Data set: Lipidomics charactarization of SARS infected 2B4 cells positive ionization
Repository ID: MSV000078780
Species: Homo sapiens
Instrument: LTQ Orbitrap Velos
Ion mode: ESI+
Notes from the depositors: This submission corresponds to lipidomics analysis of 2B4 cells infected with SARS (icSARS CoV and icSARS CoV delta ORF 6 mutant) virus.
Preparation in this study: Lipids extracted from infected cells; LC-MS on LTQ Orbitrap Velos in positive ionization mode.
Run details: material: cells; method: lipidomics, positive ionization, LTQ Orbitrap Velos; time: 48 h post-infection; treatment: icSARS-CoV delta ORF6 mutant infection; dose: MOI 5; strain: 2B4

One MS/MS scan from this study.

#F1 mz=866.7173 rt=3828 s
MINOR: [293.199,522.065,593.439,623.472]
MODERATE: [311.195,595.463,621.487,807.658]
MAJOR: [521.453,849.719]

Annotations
F1 (866.7173): Lipid: TG 52:7 (C55H92O6, [M+NH4]+).
Fragment ions: 521.453 = C33H61O4+
